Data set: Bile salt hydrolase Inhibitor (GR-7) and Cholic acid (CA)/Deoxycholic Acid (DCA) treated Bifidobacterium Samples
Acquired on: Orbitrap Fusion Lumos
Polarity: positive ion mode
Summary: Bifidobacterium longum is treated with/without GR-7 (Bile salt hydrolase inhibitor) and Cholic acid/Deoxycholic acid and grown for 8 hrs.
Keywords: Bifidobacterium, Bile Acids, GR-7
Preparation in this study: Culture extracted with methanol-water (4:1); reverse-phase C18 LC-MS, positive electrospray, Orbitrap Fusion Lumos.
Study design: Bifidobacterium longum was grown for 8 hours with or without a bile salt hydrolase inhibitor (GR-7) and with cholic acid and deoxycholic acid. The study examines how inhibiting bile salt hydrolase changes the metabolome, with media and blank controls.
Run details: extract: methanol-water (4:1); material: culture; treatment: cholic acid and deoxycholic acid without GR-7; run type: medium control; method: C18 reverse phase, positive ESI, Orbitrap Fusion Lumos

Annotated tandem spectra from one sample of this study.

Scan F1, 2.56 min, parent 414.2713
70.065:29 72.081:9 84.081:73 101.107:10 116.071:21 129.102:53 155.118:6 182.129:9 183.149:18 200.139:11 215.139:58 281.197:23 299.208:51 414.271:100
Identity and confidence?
C19H36N5O5+; most likely C19H35N5O5 as [M+H]+. No structure assigned.
Possible structures for C19H35N5O5 [M+H]+ (probability): CC(NC(=O)C(N)CCCCN)C(=O)NC(C(=O)N1CCCC1C(=O)O)C(C)C (in silico), p=17% | not listed, p=83%
Fragment ions: 414.271 precursor | 299.208 C14H27N4O3+ | 281.197 C14H25N4O2+ | 215.139 C10H19N2O3+ | 200.139 C9H18N3O2+ | 183.149 C10H19N2O+ | 182.129 C9H16N3O+ | 155.118 C8H15N2O+ | 129.102 C6H13N2O+ | 116.071 C5H10NO2+ | 101.107 C5H13N2+ | 84.081 C5H10N+ | 72.081 C4H10N+ | 70.065 C4H8N+

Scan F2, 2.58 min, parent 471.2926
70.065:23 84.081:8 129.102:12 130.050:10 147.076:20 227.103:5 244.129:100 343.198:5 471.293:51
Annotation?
C21H39N6O6+; most likely C21H38N6O6 as [M+H]+. No structure assigned. Class: Carboxylic acids and derivatives.
Possible structures for C21H38N6O6 [M+H]+ (probability): CC(C)C(NC(=O)C(N)CCCCN)C(=O)N1CCCC1C(=O)NC(CCC(N)=O)C(=O)O (in silico), p=20% | not listed, p=80%
Fragment ions: 471.293 precursor | 343.198 C15H27N4O5+ | 244.129 C10H18N3O4+ | 227.103 C10H15N2O4+ | 147.076 C5H11N2O3+ | 130.050 C5H8NO3+ | 129.102 C6H13N2O+ | 84.081 C5H10N+ | 70.065 C4H8N+

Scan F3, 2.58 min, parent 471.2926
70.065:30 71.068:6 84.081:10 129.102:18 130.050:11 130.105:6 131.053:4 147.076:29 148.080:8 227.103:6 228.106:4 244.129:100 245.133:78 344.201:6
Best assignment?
C21H39N6O6+; most likely C21H38N6O6 as [M+H]+. No structure assigned. Class: Carboxylic acids and derivatives.
Possible structures for C21H38N6O6 [M+H]+ (probability): CC(C)C(NC(=O)C(N)CCCCN)C(=O)N1CCCC1C(=O)NC(CCC(N)=O)C(=O)O (in silico), p=20% | not listed, p=80%
Fragment ions: 244.129 C10H18N3O4+ | 227.103 C10H15N2O4+ | 147.076 C5H11N2O3+ | 130.050 C5H8NO3+ | 129.102 C6H13N2O+ | 84.081 C5H10N+ | 70.065 C4H8N+

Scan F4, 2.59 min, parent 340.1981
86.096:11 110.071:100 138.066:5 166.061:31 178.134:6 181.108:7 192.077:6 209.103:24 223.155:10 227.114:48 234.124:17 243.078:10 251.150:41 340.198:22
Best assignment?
C15H26N5O4+; most likely C15H25N5O4 as [M+H]+. No structure assigned. Class: Polypeptides.
Possible structures for C15H25N5O4 [M+H]+ (probability): CCC(C)C(N)C(=O)NC(Cc1cnc[nH]1)C(=O)NC(C)C(=O)O, p=46% | CC(C)CC(N)C(=O)NC(Cc1cnc[nH]1)C(=O)NC(C)C(=O)O, p=4% | not listed, p=50%
Fragment ions: 340.198 precursor | 251.150 C12H19N4O2+ loss of C3H7NO2 | 234.124 C12H16N3O2+ | 227.114 C9H15N4O3+ | 223.155 C11H19N4O+ | 209.103 C9H13N4O2+ | 192.077 C9H10N3O2+ | 181.108 C8H13N4O+ | 178.134 C10H16N3+ | 166.061 C7H8N3O2+ | 138.066 C6H8N3O+ | 110.071 C5H8N3+ | 86.096 C5H12N+

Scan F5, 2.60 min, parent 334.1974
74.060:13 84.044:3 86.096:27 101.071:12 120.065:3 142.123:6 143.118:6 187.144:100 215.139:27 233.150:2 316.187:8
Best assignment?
C14H28N3O6+; most likely C14H27N3O6 as [M+H]+. No structure assigned. Class: Polypeptides.
Possible structures for C14H27N3O6 [M+H]+ (probability): Thr-Leu-Thr, CC(C)CC(NC(=O)C(N)C(C)O)C(=O)NC(C(=O)O)C(C)O, p=19% | Thr-Ile-Thr, CCC(C)C(NC(=O)C(N)C(C)O)C(=O)NC(C(=O)O)C(C)O, p=11% | not listed, p=70%
Fragment ions: 316.187 C14H26N3O5+ loss of H2O | 215.139 C10H19N2O3+ | 187.144 C9H19N2O2+ | 143.118 C7H15N2O+ | 142.123 C8H16NO+ | 101.071 C4H9N2O+ | 86.096 C5H12N+ | 74.060 C3H8NO+

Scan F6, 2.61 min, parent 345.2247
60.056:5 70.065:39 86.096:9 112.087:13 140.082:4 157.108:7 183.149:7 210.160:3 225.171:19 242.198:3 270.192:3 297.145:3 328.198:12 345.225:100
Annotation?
Ion formula C14H29N6O4+; adduct and structure open. Class: Polypeptides.
Fragment ions: 345.225 precursor | 328.198 C14H26N5O4+ loss of NH3 | 270.192 C12H24N5O2+ loss of C2H5NO2 | 242.198 C11H24N5O+ | 225.171 C11H21N4O+ | 210.160 C11H20N3O+ | 183.149 C10H19N2O+ | 157.108 C6H13N4O+ | 140.082 C6H10N3O+ | 112.087 C5H10N3+ | 86.096 C5H12N+ | 70.065 C4H8N+

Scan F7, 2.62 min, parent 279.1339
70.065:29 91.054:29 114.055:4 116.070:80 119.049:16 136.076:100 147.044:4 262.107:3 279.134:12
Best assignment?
tyrosyl-proline, C14H18N2O4, [M+H]+, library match (level 2). SMILES NC(Cc1ccc(O)cc1)C(=O)N1CCCC1C(=O)O Isomers are not excluded. Belongs to Carboxylic acids and derivatives.
Fragment ions: 279.134 precursor | 262.107 C14H16NO4+ loss of NH3 | 147.044 C9H7O2+ | 136.076 C8H10NO+ tyrosine immonium | 119.049 C8H7O+ | 116.070 C5H10NO2+ (piece *N1CCCC1C(=O)O) | 114.055 C5H8NO2+ (piece *N1CCCC1C(=O)O) | 91.054 C7H7+ benzyl/tropylium | 70.065 C4H8N+ pyrrolinium (proline/pyrrolidine immonium)

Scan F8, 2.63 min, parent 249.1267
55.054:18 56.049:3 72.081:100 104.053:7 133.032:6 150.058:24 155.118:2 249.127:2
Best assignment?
Level 2: C10H20N2O3S | [M+H]+ | CSCCC(NC(=O)C(N)C(C)C)C(=O)O. Class: Carboxylic acids and derivatives.
Fragment ions: 249.127 precursor | 155.118 C8H15N2O+ loss of C2H6O2S | 150.058 C5H12NO2S+ (piece *NC(CCSC)C(=O)O) | 133.032 C5H9O2S+ (piece *C(CCSC)C(=O)O) | 104.053 C4H10NS+ | 72.081 C4H10N+ valine immonium | 56.049 C3H6N+ | 55.054 C4H7+

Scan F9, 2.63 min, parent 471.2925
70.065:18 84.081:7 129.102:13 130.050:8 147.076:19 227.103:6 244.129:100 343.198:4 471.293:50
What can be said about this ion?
C21H39N6O6+; most likely C21H38N6O6 as [M+H]+. No structure assigned. Class: Carboxylic acids and derivatives.
Possible structures for C21H38N6O6 [M+H]+ (probability): CC(C)C(NC(=O)C(N)CCCCN)C(=O)N1CCCC1C(=O)NC(CCC(N)=O)C(=O)O (in silico), p=20% | not listed, p=80%
Fragment ions: 471.293 precursor | 343.198 C15H27N4O5+ | 244.129 C10H18N3O4+ | 227.103 C10H15N2O4+ | 147.076 C5H11N2O3+ | 130.050 C5H8NO3+ | 129.102 C6H13N2O+ | 84.081 C5H10N+ | 70.065 C4H8N+

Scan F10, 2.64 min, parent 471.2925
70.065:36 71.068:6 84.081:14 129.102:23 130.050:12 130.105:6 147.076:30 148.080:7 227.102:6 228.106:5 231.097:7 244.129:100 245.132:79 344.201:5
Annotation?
C21H39N6O6+; most likely C21H38N6O6 as [M+H]+. No structure assigned. Class: Carboxylic acids and derivatives.
Possible structures for C21H38N6O6 [M+H]+ (probability): CC(C)C(NC(=O)C(N)CCCCN)C(=O)N1CCCC1C(=O)NC(CCC(N)=O)C(=O)O (in silico), p=20% | not listed, p=80%
Fragment ions: 244.129 C10H18N3O4+ | 231.097 C9H15N2O5+ | 227.102 C10H15N2O4+ | 147.076 C5H11N2O3+ | 130.050 C5H8NO3+ | 129.102 C6H13N2O+ | 84.081 C5H10N+ | 70.065 C4H8N+

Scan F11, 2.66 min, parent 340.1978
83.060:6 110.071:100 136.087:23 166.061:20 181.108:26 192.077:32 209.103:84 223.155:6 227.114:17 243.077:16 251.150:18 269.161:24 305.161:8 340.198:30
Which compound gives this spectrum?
C15H26N5O4+; most likely C15H25N5O4 as [M+H]+. No structure assigned. Class: Polypeptides.
Possible structures for C15H25N5O4 [M+H]+ (probability): CCC(C)C(NC(=O)C(Cc1cnc[nH]1)NC(=O)C(C)N)C(=O)O, p=14% | CC(C)CC(NC(=O)C(Cc1cnc[nH]1)NC(=O)C(C)N)C(=O)O, p=13% | not listed, p=73%
Fragment ions: 340.198 precursor | 305.161 C15H21N4O3+ loss of H2O + NH3 | 269.161 C12H21N4O3+ loss of C3H5NO | 251.150 C12H19N4O2+ loss of C3H7NO2 | 227.114 C9H15N4O3+ | 223.155 C11H19N4O+ | 209.103 C9H13N4O2+ | 192.077 C9H10N3O2+ | 181.108 C8H13N4O+ | 166.061 C7H8N3O2+ | 136.087 C7H10N3+ | 110.071 C5H8N3+ | 83.060 C4H7N2+

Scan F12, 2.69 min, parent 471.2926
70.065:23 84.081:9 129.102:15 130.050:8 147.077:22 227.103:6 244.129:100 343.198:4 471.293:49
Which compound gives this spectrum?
C21H39N6O6+; most likely C21H38N6O6 as [M+H]+. No structure assigned. Class: Carboxylic acids and derivatives.
Possible structures for C21H38N6O6 [M+H]+ (probability): CC(C)C(NC(=O)C(N)CCCCN)C(=O)N1CCCC1C(=O)NC(CCC(N)=O)C(=O)O (in silico), p=20% | not listed, p=80%
Fragment ions: 471.293 precursor | 343.198 C15H27N4O5+ | 244.129 C10H18N3O4+ | 147.077 C5H11N2O3+ | 130.050 C5H8NO3+ | 129.102 C6H13N2O+ | 84.081 C5H10N+ | 70.065 C4H8N+

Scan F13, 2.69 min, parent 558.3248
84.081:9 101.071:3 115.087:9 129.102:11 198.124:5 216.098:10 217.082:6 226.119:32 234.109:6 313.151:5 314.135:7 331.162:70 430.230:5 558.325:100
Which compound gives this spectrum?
C24H44N7O8+; most likely C24H43N7O8 as [M+H]+. No structure assigned. Class: Carboxylic acids and derivatives.
Possible structures for C24H43N7O8 [M+H]+ (probability): CC(C)C(NC(=O)C(N)CCCCN)C(=O)N1CCCC1C(=O)NC(CCC(N)=O)C(=O)NC(CO)C(=O)O (in silico), p=19% | not listed, p=81%
Fragment ions: 558.325 precursor | 430.230 C18H32N5O7+ | 331.162 C13H23N4O6+ | 314.135 C13H20N3O6+ | 313.151 C13H21N4O5+ | 234.109 C8H16N3O5+ | 226.119 C10H16N3O3+ | 217.082 C8H13N2O5+ | 216.098 C8H14N3O4+ | 198.124 C9H16N3O2+ | 129.102 C6H13N2O+ | 115.087 C5H11N2O+ | 84.081 C5H10N+

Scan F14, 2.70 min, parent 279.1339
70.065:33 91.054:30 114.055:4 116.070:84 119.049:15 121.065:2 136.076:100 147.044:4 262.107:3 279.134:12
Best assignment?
Level 2: tyrosyl-proline | C14H18N2O4 | [M+H]+ | NC(Cc1ccc(O)cc1)C(=O)N1CCCC1C(=O)O. Belongs to Carboxylic acids and derivatives.
Fragment ions: 279.134 precursor | 262.107 C14H16NO4+ loss of NH3 | 147.044 C9H7O2+ | 136.076 C8H10NO+ tyrosine immonium | 121.065 C8H9O+ | 119.049 C8H7O+ | 116.070 C5H10NO2+ (piece *N1CCCC1C(=O)O) | 114.055 C5H8NO2+ (piece *N1CCCC1C(=O)O) | 91.054 C7H7+ benzyl/tropylium | 70.065 C4H8N+ pyrrolinium (proline/pyrrolidine immonium)

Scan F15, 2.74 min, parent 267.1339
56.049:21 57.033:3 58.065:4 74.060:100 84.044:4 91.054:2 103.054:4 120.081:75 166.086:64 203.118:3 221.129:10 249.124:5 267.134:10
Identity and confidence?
Putatively H-Thr-Phe-OH (C13H18N2O4, [M+H]+): c1ccc(CC(NC(=O)C(N)C(C)O)C(=O)O)cc1. (Organic acids and derivatives > Carboxylic acids and derivatives).
Fragment ions: 267.134 precursor | 249.124 C13H17N2O3+ loss of H2O | 221.129 C12H17N2O2+ loss of CH2O2 | 203.118 C12H15N2O+ loss of CH2O2 + H2O | 166.086 C9H12NO2+ (piece *NC(Cc1ccccc1)C(=O)O) | 120.081 C8H10N+ phenylalanine immonium | 91.054 C7H7+ benzyl/tropylium | 84.044 C4H6NO+ | 74.060 C3H8NO+ | 58.065 C3H8N+ | 57.033 C3H5O+ | 56.049 C3H6N+

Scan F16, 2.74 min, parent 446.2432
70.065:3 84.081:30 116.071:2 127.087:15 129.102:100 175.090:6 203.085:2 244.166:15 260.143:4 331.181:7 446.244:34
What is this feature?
C19H36N5O5S+; most likely C19H35N5O5S as [M+H]+. No structure assigned. Class: Polypeptides.
Possible structures for C19H35N5O5S [M+H]+ (probability): CSCCC(NC(=O)C(C)N)C(=O)NC(CCCCN)C(=O)N1CCCC1C(=O)O (in silico), p=13% | not listed, p=87%
Fragment ions: 446.244 precursor | 331.181 C14H27N4O3S+ | 260.143 C11H22N3O2S+ | 244.166 C11H22N3O3+ | 175.090 C7H15N2OS+ | 129.102 C6H13N2O+ | 127.087 C6H11N2O+ | 84.081 C5H10N+

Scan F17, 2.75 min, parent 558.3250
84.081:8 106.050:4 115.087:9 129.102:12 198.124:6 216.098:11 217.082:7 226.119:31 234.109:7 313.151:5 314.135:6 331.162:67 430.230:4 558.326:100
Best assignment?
C24H44N7O8+; most likely C24H43N7O8 as [M+H]+. No structure assigned. Class: Carboxylic acids and derivatives.
Possible structures for C24H43N7O8 [M+H]+ (probability): CC(C)C(NC(=O)C(N)CCCCN)C(=O)N1CCCC1C(=O)NC(CCC(N)=O)C(=O)NC(CO)C(=O)O (in silico), p=19% | not listed, p=81%
Fragment ions: 558.326 precursor | 430.230 C18H32N5O7+ | 331.162 C13H23N4O6+ | 314.135 C13H20N3O6+ | 313.151 C13H21N4O5+ | 234.109 C8H16N3O5+ | 226.119 C10H16N3O3+ | 216.098 C8H14N3O4+ | 198.124 C9H16N3O2+ | 129.102 C6H13N2O+ | 115.087 C5H11N2O+ | 106.050 C3H8NO3+ | 84.081 C5H10N+

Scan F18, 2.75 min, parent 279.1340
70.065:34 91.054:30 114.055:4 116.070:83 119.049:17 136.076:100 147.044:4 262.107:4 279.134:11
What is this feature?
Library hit: tyrosyl-proline; C14H18N2O4; [M+H]+; NC(Cc1ccc(O)cc1)C(=O)N1CCCC1C(=O)O. Belongs to Organic acids and derivatives > Carboxylic acids and derivatives.
Fragment ions: 279.134 precursor | 262.107 C14H16NO4+ loss of NH3 | 147.044 C9H7O2+ | 136.076 C8H10NO+ tyrosine immonium | 119.049 C8H7O+ | 116.070 C5H10NO2+ (piece *N1CCCC1C(=O)O) | 114.055 C5H8NO2+ (piece *N1CCCC1C(=O)O) | 91.054 C7H7+ benzyl/tropylium | 70.065 C4H8N+ pyrrolinium (proline/pyrrolidine immonium)

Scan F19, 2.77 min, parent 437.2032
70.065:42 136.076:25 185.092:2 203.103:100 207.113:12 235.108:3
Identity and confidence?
C20H29N4O7+; most likely C20H28N4O7 as [M+H]+. No structure assigned. Class: Polypeptides.
Possible structures for C20H28N4O7 [M+H]+ (probability): CC(NC(=O)C(N)Cc1ccc(O)cc1)C(=O)N1CCCC1C(=O)NC(CO)C(=O)O (in silico), p=10% | CC(N)C(=O)NC(Cc1ccc(O)cc1)C(=O)N1CCCC1C(=O)NC(CO)C(=O)O (in silico), p=6% | not listed, p=84%
Fragment ions: 207.113 C11H15N2O2+ | 203.103 C8H15N2O4+ | 136.076 C8H10NO+ | 70.065 C4H8N+

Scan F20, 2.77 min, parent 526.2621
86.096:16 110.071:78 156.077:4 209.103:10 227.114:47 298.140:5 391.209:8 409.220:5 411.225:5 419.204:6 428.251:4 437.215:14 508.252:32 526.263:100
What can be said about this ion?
C22H36N7O8+; most likely C22H35N7O8 as [M+H]+. No structure assigned. Class: Polypeptides.
Possible structures for C22H35N7O8 [M+H]+ (probability): CCC(C)C(NC(=O)CNC(=O)C(N)CCC(=O)O)C(=O)NC(Cc1cnc[nH]1)C(=O)NC(C)C(=O)O (in silico), p=14% | CC(C)CC(NC(=O)CNC(=O)C(N)CCC(=O)O)C(=O)NC(Cc1cnc[nH]1)C(=O)NC(C)C(=O)O, p=8% | not listed, p=78%
Fragment ions: 526.263 precursor | 508.252 C22H34N7O7+ loss of H2O | 437.215 C19H29N6O6+ loss of C3H7NO2 | 419.204 C19H27N6O5+ | 411.225 C19H31N4O6+ | 391.209 C18H27N6O4+ | 298.140 C13H20N3O5+ | 227.114 C9H15N4O3+ | 209.103 C9H13N4O2+ | 156.077 C6H10N3O2+ | 110.071 C5H8N3+ | 86.096 C5H12N+

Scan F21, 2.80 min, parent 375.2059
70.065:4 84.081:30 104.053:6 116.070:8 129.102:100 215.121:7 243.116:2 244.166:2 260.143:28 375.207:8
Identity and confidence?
C16H31N4O4S+; most likely C16H30N4O4S as [M+H]+. No structure assigned. Class: Carboxylic acids and derivatives.
Possible structures for C16H30N4O4S [M+H]+ (probability): Met-Lys-Pro, CSCCC(N)C(=O)NC(CCCCN)C(=O)N1CCCC1C(=O)O, p=47% | Lys-Met-Pro, CSCCC(NC(=O)C(N)CCCCN)C(=O)N1CCCC1C(=O)O, p=4% | not listed, p=49%
Fragment ions: 375.207 precursor | 260.143 C11H22N3O2S+ | 215.121 C10H19N2OS+ | 129.102 C6H13N2O+ | 116.070 C5H10NO2+ | 104.053 C4H10NS+ | 84.081 C5H10N+ | 70.065 C4H8N+

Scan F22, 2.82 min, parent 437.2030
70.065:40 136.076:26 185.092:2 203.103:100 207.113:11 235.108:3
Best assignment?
C20H29N4O7+; most likely C20H28N4O7 as [M+H]+. No structure assigned. Class: Polypeptides.
Possible structures for C20H28N4O7 [M+H]+ (probability): CC(NC(=O)C(N)Cc1ccc(O)cc1)C(=O)N1CCCC1C(=O)NC(CO)C(=O)O (in silico), p=10% | CC(N)C(=O)NC(Cc1ccc(O)cc1)C(=O)N1CCCC1C(=O)NC(CO)C(=O)O (in silico), p=6% | not listed, p=84%
Fragment ions: 207.113 C11H15N2O2+ | 203.103 C8H15N2O4+ | 136.076 C8H10NO+ | 70.065 C4H8N+

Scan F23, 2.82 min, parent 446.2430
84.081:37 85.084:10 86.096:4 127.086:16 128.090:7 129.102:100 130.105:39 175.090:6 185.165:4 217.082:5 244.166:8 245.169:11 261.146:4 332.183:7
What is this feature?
C19H36N5O5S+; most likely C19H35N5O5S as [M+H]+. No structure assigned. Class: Polypeptides.
Possible structures for C19H35N5O5S [M+H]+ (probability): CSCCC(NC(=O)C(C)N)C(=O)NC(CCCCN)C(=O)N1CCCC1C(=O)O (in silico), p=19% | not listed, p=81%
Fragment ions: 245.169 C12H25N2OS+ | 244.166 C11H22N3O3+ | 217.082 C8H13N2O5+ | 175.090 C7H15N2OS+ | 129.102 C6H13N2O+ | 127.086 C6H11N2O+ | 86.096 C5H12N+ | 84.081 C5H10N+

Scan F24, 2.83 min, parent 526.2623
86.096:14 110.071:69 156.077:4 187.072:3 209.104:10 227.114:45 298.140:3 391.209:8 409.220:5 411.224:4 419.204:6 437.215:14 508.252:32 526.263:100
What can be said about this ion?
C22H36N7O8+; most likely C22H35N7O8 as [M+H]+. No structure assigned. Class: Polypeptides.
Possible structures for C22H35N7O8 [M+H]+ (probability): CCC(C)C(NC(=O)CNC(=O)C(N)CCC(=O)O)C(=O)NC(Cc1cnc[nH]1)C(=O)NC(C)C(=O)O (in silico), p=14% | CC(C)CC(NC(=O)CNC(=O)C(N)CCC(=O)O)C(=O)NC(Cc1cnc[nH]1)C(=O)NC(C)C(=O)O, p=8% | not listed, p=78%
Fragment ions: 526.263 precursor | 508.252 C22H34N7O7+ loss of H2O | 437.215 C19H29N6O6+ loss of C3H7NO2 | 419.204 C19H27N6O5+ | 411.224 C19H31N4O6+ | 409.220 C18H29N6O5+ | 391.209 C18H27N6O4+ | 298.140 C13H20N3O5+ | 227.114 C9H15N4O3+ | 209.104 C9H13N4O2+ | 156.077 C6H10N3O2+ | 110.071 C5H8N3+ | 86.096 C5H12N+

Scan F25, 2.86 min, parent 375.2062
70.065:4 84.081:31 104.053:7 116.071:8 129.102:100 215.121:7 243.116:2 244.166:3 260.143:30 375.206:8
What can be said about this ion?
C16H31N4O4S+; most likely C16H30N4O4S as [M+H]+. No structure assigned. Class: Carboxylic acids and derivatives.
Possible structures for C16H30N4O4S [M+H]+ (probability): Met-Lys-Pro, CSCCC(N)C(=O)NC(CCCCN)C(=O)N1CCCC1C(=O)O, p=47% | Lys-Met-Pro, CSCCC(NC(=O)C(N)CCCCN)C(=O)N1CCCC1C(=O)O, p=4% | not listed, p=49%
Fragment ions: 375.206 precursor | 260.143 C11H22N3O2S+ | 215.121 C10H19N2OS+ | 129.102 C6H13N2O+ | 116.071 C5H10NO2+ | 104.053 C4H10NS+ | 84.081 C5H10N+

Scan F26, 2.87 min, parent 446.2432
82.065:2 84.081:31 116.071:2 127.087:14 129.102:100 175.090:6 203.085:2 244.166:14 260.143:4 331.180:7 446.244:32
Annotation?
C19H36N5O5S+; most likely C19H35N5O5S as [M+H]+. No structure assigned. Class: Polypeptides.
Possible structures for C19H35N5O5S [M+H]+ (probability): CSCCC(NC(=O)C(C)N)C(=O)NC(CCCCN)C(=O)N1CCCC1C(=O)O (in silico), p=13% | not listed, p=87%
Fragment ions: 446.244 precursor | 331.180 C14H27N4O3S+ | 244.166 C11H22N3O3+ | 175.090 C7H15N2OS+ | 129.102 C6H13N2O+ | 127.087 C6H11N2O+ | 84.081 C5H10N+

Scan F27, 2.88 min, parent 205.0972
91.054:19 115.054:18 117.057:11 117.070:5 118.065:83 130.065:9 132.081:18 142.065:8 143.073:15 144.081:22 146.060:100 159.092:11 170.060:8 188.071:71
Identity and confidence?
Putatively Tryptophan (C11H12N2O2, [M+H]+): NC(Cc1c[nH]c2ccccc12)C(=O)O. Class: Indoles and derivatives.
Fragment ions: 188.071 C11H10NO2+ loss of NH3 | 170.060 C11H8NO+ loss of H2O + NH3 | 159.092 C10H11N2+ tryptophan immonium | 146.060 C9H8NO+ loss of C2H5NO | 144.081 C10H10N+ loss of CH3NO2 | 143.073 C10H9N+• | 142.065 C10H8N+ loss of CH5NO2 | 132.081 C9H10N+ (piece *Cc1c[nH]c2ccccc12) | 130.065 C9H8N+ indolylmethyl (quinolinium) | 118.065 C8H8N+ (piece *c1c[nH]c2ccccc12) | 117.057 C8H7N+• | 115.054 C9H7+ loss of C2H6N2O2 | 91.054 C7H7+

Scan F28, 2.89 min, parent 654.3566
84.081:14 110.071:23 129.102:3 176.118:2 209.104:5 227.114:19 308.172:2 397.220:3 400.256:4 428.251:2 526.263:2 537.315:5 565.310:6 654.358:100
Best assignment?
C28H48N9O9+; most likely C28H47N9O9 as [M+H]+. No structure assigned. Class: Polypeptides.
Fragment ions: 654.358 precursor | 308.172 C14H22N5O3+ | 227.114 C9H15N4O3+ | 209.104 C9H13N4O2+ | 176.118 C10H14N3+ | 129.102 C6H13N2O+ | 110.071 C5H8N3+ | 84.081 C5H10N+

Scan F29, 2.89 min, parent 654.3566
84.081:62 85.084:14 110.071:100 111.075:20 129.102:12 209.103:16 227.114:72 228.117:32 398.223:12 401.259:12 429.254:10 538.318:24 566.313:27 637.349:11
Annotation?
C28H48N9O9+; most likely C28H47N9O9 as [M+H]+. No structure assigned. Class: Polypeptides.
Fragment ions: 538.318 C21H44N7O9+ | 227.114 C9H15N4O3+ | 209.103 C9H13N4O2+ | 129.102 C6H13N2O+ | 110.071 C5H8N3+ | 84.081 C5H10N+

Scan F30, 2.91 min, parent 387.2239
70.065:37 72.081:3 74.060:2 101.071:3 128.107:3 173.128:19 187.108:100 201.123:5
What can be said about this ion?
C17H31N4O6+; most likely C17H30N4O6 as [M+H]+. No structure assigned.
Possible structures for C17H30N4O6 [M+H]+ (probability): CC(NC(=O)C1CCCN1C(=O)C(NC(=O)C(N)C(C)O)C(C)C)C(=O)O (in silico), p=21% | not listed, p=79%
Fragment ions: 201.123 C9H17N2O3+ | 187.108 C8H15N2O3+ | 173.128 C8H17N2O2+ | 70.065 C4H8N+

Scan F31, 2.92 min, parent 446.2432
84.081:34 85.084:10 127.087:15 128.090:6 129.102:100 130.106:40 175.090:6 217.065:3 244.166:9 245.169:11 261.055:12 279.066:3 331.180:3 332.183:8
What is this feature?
C19H36N5O5S+; most likely C19H35N5O5S as [M+H]+. No structure assigned. Class: Polypeptides.
Possible structures for C19H35N5O5S [M+H]+ (probability): CSCCC(NC(=O)C(C)N)C(=O)NC(CCCCN)C(=O)N1CCCC1C(=O)O (in silico), p=19% | not listed, p=81%
Fragment ions: 261.055 C9H13N2O5S+ | 244.166 C11H22N3O3+ | 175.090 C7H15N2OS+ | 129.102 C6H13N2O+ | 127.087 C6H11N2O+ | 84.081 C5H10N+

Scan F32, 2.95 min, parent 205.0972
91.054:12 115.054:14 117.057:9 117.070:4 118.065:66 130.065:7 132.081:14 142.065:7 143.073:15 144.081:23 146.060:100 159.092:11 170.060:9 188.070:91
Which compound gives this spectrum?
[M+H]+ of Tryptophan (C11H12N2O2); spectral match. NC(Cc1c[nH]c2ccccc12)C(=O)O. (Organoheterocyclic compounds > Indoles and derivatives).
Fragment ions: 188.070 C11H10NO2+ loss of NH3 | 170.060 C11H8NO+ loss of H2O + NH3 | 159.092 C10H11N2+ tryptophan immonium | 146.060 C9H8NO+ loss of C2H5NO | 144.081 C10H10N+ loss of CH3NO2 | 143.073 C10H9N+• | 142.065 C10H8N+ loss of CH5NO2 | 132.081 C9H10N+ (piece *Cc1c[nH]c2ccccc12) | 130.065 C9H8N+ indolylmethyl (quinolinium) | 118.065 C8H8N+ (piece *c1c[nH]c2ccccc12) | 117.070 C9H9+ loss of C2H4N2O2 | 115.054 C9H7+ loss of C2H6N2O2 | 91.054 C7H7+

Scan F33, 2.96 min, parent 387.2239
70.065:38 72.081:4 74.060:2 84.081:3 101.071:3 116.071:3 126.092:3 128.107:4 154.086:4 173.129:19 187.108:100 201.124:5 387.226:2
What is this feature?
C17H31N4O6+; most likely C17H30N4O6 as [M+H]+. No structure assigned.
Possible structures for C17H30N4O6 [M+H]+ (probability): CC(NC(=O)C1CCCN1C(=O)C(NC(=O)C(N)C(C)O)C(C)C)C(=O)O (in silico), p=21% | not listed, p=79%
Fragment ions: 387.226 precursor | 201.124 C9H17N2O3+ | 187.108 C8H15N2O3+ | 173.129 C8H17N2O2+ | 70.065 C4H8N+
